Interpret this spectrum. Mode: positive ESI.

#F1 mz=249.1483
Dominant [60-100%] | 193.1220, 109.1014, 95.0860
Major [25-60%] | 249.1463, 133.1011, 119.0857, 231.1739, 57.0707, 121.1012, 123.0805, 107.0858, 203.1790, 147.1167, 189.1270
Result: Composition C15H21O3+; not identified further. It comes off at 11.4 min.
Annotated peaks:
  193.1220: C12H17O2+ (C3H4O lost)
  147.1167: C11H15+
  119.0857: C9H11+
  109.1014: C8H13+
  107.0858: C8H11+
  95.0860: C7H11+
  57.0707: C4H9+

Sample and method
Source given for the study: environmental samples
Sample: extract: PPL solid-phase extraction; method: laboratory 12; material: marine dissolved organic matter, PPL extract
Data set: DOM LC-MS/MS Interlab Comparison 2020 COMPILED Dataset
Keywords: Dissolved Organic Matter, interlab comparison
